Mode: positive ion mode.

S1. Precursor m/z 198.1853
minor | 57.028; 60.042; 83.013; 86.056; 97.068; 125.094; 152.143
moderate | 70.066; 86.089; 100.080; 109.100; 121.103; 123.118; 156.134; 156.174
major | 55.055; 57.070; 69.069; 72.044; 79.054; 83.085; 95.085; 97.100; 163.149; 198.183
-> Composition C12H24NO+; not identified further. It comes off at 20.1 min.
Peaks: 55.055 C4H7+ | 57.070 C4H9+ | 69.069 C5H9+ | 70.066 C4H8N+ | 72.044 C3H6NO+ | 79.054 C6H7+ | 83.085 C6H11+ | 95.085 C7H11+ | 97.100 C7H13+ | 152.143 C10H18N+ loss of C2H6O | 156.174 C10H22N+ loss of C2H2O | 198.183 C12H24NO+ (precursor)

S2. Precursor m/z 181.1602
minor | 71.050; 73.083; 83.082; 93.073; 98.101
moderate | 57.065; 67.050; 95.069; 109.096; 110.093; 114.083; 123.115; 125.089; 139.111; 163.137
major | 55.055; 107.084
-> Unassigned. It comes off at 20.2 min.

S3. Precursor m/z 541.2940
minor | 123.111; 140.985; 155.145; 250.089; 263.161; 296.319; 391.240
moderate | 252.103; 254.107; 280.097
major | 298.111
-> No annotation. It comes off at 20.3 min.

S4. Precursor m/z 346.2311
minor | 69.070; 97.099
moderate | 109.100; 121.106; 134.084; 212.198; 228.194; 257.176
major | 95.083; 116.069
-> No annotation. It comes off at 20.7 min.

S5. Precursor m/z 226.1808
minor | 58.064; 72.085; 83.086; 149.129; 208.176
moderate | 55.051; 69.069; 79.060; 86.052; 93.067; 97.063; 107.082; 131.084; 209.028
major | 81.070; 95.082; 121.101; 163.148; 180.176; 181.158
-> Composition C13H24NO2+; not identified further. It comes off at 21.2 min.
Peaks: 58.064 C3H8N+ | 69.069 C5H9+ | 81.070 C6H9+ | 83.086 C6H11+ | 97.063 C6H9O+ | 121.101 C9H13+ | 131.084 C10H11+ loss of C3H13NO2 | 163.148 C12H19+ loss of CH5NO2 | 181.158 C12H21O+ loss of CH3NO

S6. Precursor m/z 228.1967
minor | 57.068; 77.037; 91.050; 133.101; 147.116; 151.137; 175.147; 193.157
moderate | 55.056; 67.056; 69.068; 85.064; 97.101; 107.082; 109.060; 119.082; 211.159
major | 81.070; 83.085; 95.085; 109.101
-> Composition C13H26NO2+; not identified further. It comes off at 22.4 min.
Peaks: 77.037 C6H5+ | 83.085 C6H11+ | 85.064 C5H9O+ | 95.085 C7H11+ | 97.101 C7H13+ | 109.101 C8H13+ | 133.101 C10H13+ loss of C3H13NO2 | 147.116 C11H15+ loss of C2H11NO2 | 175.147 C13H19+ loss of 2 H2O + NH3 | 193.157 C13H21O+ loss of H2O + NH3

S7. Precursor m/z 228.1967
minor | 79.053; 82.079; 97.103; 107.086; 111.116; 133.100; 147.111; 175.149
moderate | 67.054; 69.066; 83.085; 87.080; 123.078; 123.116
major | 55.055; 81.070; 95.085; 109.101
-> Composition C13H26NO2+; not identified further. It comes off at 22.5 min.
Peaks: 67.054 C5H7+ | 79.053 C6H7+ | 81.070 C6H9+ | 83.085 C6H11+ | 87.080 C5H11O+ | 95.085 C7H11+ | 107.086 C8H11+ | 109.101 C8H13+ | 111.116 C8H15+ | 123.116 C9H15+ | 133.100 C10H13+ loss of C3H13NO2

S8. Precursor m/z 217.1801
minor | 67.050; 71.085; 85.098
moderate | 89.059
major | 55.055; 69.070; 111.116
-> Ion C12H25O3+, likely [M+H]+ of C12H24O3; structure open. It comes off at 25.2 min.
Peaks: 55.055 C4H7+ | 69.070 C5H9+ | 71.085 C5H11+ | 111.116 C8H15+
Candidates for C12H24O3 [M+H]+, with the chance of each: 0.28 CC(C)C(=O)OCC(C)(C)C(O)C(C)C | 0.07 (1-hydroxy-2,2,4-trimethylpentan-3-yl) 2-methylpropanoate, CC(C)C(=O)OC(C(C)C)C(C)(C)CO | 0.03 3-hydroxy-2,4,4-trimethylpentyl 2-methylpropanoate, CC(C)C(=O)OCC(C)C(O)C(C)(C)C | 0.03 CC(C)C(=O)OC(C(C)CO)C(C)(C)C | 0.59 none of these

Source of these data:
Species: Vibrio cholerae
MS platform: 6530A Q-TOF LC/MS
Medium: Lysogeny Broth
Strain: O1 El Tor A1552 smooth variant
Project: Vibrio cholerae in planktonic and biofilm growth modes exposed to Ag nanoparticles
